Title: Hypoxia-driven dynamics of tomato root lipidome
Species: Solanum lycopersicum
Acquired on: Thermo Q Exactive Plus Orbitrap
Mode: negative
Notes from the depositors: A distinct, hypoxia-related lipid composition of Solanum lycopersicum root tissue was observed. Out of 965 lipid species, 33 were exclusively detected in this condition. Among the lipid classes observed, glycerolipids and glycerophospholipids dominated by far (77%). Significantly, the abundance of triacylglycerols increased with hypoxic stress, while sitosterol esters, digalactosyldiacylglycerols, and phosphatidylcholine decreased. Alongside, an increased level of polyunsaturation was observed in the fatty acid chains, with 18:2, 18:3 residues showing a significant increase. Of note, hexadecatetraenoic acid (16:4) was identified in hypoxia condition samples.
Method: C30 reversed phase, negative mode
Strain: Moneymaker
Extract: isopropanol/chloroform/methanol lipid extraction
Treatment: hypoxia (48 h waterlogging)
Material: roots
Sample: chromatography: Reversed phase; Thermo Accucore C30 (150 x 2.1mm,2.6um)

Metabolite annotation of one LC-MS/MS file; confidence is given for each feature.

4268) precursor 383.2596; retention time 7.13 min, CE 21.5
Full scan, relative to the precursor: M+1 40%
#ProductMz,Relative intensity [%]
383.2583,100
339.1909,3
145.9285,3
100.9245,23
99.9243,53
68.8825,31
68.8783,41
No confident match or formula.

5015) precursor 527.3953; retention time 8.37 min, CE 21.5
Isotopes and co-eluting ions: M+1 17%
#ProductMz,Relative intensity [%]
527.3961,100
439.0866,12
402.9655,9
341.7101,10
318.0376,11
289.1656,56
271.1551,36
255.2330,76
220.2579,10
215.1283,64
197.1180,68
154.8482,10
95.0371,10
Ion formula C30H55O7-; adduct and structure open. Class: Glycerolipids.
Annotated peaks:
197.1180 C11H17O3-
215.1283 C11H19O4-
255.2330 C16H31O2-
271.1551 C14H23O5-
289.1656 C14H25O6-
527.3961 C30H55O7- (precursor)

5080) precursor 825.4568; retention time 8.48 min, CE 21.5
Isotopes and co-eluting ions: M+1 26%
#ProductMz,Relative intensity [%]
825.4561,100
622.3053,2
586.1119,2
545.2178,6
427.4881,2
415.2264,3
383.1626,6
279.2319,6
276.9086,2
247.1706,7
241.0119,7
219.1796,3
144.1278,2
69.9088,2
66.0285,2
Level 3: PI 16:4_18:2 | C43H71O13P | [M-H]-.
Annotated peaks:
241.0119 C6H10O8P-
247.1706 C16H23O2-
279.2319 C18H31O2-
383.1626 C19H28O6P-
415.2264 C21H36O6P-
825.4561 C43H70O13P- (precursor)

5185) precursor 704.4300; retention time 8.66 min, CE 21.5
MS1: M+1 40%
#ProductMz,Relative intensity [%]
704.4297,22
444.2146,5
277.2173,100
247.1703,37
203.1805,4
phosphatidylethanolamine; PE 16:4_18:3; C39H64NO8P; [M-H]-.
Annotated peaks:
203.1805 C15H23-
247.1703 C16H23O2-
277.2173 C18H29O2-
444.2146 C21H35NO7P-
704.4297 C39H63NO8P- (precursor)

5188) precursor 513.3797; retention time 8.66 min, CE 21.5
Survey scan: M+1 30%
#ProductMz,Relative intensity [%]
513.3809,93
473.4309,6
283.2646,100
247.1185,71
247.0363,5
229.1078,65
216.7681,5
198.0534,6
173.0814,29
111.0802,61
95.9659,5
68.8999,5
Ion formula C29H53O7-; adduct and structure open. Class: Glycerolipids.
Annotated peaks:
173.0814 C8H13O4-
229.1078 C11H17O5-
247.1185 C11H19O6-
283.2646 C18H35O2-
513.3809 C29H53O7- (precursor)

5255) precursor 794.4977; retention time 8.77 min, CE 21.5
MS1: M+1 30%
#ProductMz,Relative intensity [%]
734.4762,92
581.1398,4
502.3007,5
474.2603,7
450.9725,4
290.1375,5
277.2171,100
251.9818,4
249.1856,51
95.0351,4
Fragments are those of a phosphatidylcholine. Mass fits PC 16:3_18:3, C42H72NO8P, as [M+HCOO]-.
Annotated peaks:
95.0351 C2H7O4-
249.1856 C16H25O2-
277.2171 C18H29O2-
290.1375 C9H25NO7P-
734.4762 C41H69NO8P- loss of C2H4O2

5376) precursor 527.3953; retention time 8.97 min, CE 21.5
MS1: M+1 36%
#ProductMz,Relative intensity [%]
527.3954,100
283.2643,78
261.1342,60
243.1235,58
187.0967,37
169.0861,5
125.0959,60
Ion formula C30H55O7-; adduct and structure open. Class: Glycerolipids.
Annotated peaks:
169.0861 C9H13O3-
187.0967 C9H15O4-
243.1235 C12H19O5-
261.1342 C12H21O6-
283.2643 C18H35O2-
527.3954 C30H55O7- (precursor)

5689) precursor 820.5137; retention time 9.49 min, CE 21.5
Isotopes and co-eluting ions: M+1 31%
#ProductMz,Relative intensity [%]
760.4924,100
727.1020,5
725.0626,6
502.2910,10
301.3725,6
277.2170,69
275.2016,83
Fragments are those of a phosphatidylcholine. Mass fits PC 18:3_18:4, C44H74NO8P, as [M+HCOO]-.
Annotated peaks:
275.2016 C18H27O2-
277.2170 C18H29O2-
760.4924 C43H71NO8P- loss of C2H4O2

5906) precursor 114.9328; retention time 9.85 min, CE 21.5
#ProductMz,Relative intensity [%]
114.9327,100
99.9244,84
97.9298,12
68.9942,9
Unassigned.

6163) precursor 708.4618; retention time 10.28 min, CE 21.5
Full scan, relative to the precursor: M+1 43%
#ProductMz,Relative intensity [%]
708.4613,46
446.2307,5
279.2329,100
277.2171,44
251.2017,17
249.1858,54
Level 3: PE 16:3_18:2 | C39H68NO8P | [M-H]-.
Annotated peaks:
249.1858 C16H25O2-
251.2017 C16H27O2-
277.2171 C18H29O2-
279.2329 C18H31O2-
446.2307 C21H37NO7P-
708.4613 C39H67NO8P- (precursor)

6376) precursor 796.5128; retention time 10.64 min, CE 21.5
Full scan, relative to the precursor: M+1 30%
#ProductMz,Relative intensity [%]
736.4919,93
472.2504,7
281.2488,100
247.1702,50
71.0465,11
Lipid: PC 16:4_18:1 (C42H74NO8P, [M+HCOO]-).
Annotated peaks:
247.1702 C16H23O2-
281.2488 C18H33O2-
736.4919 C41H71NO8P- loss of C2H4O2

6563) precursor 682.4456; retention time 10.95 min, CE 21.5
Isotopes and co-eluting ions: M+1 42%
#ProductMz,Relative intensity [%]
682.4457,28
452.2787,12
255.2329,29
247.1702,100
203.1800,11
Lipid: PE 16:0_16:4 (C37H66NO8P, [M-H]-).
Annotated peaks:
203.1800 C15H23-
247.1702 C16H23O2-
255.2329 C16H31O2-
452.2787 C21H43NO7P-
682.4457 C37H65NO8P- (precursor)

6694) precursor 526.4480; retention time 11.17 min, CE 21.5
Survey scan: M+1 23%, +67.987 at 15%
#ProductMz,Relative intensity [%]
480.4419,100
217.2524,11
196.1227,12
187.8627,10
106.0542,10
Ion formula C31H60NO5-; adduct and structure open.
Annotated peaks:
480.4419 C30H58NO3- loss of CH2O2

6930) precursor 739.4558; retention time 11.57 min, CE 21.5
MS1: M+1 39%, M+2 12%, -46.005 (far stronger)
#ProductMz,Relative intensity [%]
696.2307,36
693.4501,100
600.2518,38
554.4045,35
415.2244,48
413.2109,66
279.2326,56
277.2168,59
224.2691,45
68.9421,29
Ion formula C40H68O10P-; adduct and structure open. Class: Glycerophospholipids.
Annotated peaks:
277.2168 C18H29O2-
279.2326 C18H31O2-
413.2109 C21H34O6P-
415.2244 C21H36O6P-
693.4501 C39H66O8P- loss of CH2O2

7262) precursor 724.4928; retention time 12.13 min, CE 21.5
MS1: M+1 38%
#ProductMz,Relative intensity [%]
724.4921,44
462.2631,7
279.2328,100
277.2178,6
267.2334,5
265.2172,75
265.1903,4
C40H71NO8P-; most likely C40H72NO8P as [M-H]-. No structure assigned. Class: Glycerophospholipids.
Annotated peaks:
265.2172 C17H29O2-
267.2334 C17H31O2-
277.2178 C18H29O2-
279.2328 C18H31O2-
462.2631 C22H41NO7P-
724.4921 C40H71NO8P- (precursor)

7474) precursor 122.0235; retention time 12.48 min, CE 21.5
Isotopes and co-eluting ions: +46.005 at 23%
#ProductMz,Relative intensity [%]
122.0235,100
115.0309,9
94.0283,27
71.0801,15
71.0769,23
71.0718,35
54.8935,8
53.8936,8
No annotation.

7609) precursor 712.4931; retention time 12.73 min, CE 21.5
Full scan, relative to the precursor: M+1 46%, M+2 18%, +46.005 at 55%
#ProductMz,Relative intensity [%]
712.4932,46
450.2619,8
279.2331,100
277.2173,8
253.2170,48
C39H71NO8P-; most likely C39H72NO8P as [M-H]-. No structure assigned. Class: Glycerophospholipids.
Annotated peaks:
253.2170 C16H29O2-
277.2173 C18H29O2-
279.2331 C18H31O2-
450.2619 C21H41NO7P-
712.4932 C39H71NO8P- (precursor)

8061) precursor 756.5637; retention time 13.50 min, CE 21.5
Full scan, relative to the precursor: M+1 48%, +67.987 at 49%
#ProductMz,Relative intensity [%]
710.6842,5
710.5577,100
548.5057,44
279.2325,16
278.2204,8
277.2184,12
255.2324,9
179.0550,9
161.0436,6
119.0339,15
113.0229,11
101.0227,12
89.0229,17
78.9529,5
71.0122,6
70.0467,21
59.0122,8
Ion formula C42H78NO10-; adduct and structure open. Class: Sphingolipids.
Annotated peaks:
255.2324 C16H31O2-
279.2325 C18H31O2-
548.5057 C35H66NO3-
710.5577 C41H76NO8- loss of CH2O2

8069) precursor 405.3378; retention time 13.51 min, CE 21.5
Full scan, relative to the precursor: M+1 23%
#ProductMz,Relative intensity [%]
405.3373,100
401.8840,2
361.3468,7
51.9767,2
Ion formula C26H45O3-; adduct and structure open.
Annotated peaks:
361.3468 C25H45O- loss of CO2
405.3373 C26H45O3- (precursor)

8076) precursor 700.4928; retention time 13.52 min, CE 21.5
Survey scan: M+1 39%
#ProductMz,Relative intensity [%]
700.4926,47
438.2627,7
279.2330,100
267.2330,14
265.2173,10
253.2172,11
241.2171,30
[M-H]- of PE 33:2, C38H72NO8P (rule-based lipid annotation).
Annotated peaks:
241.2171 C15H29O2-
253.2172 C16H29O2-
265.2173 C17H29O2-
267.2330 C17H31O2-
279.2330 C18H31O2-
438.2627 C20H41NO7P-
700.4926 C38H71NO8P- (precursor)
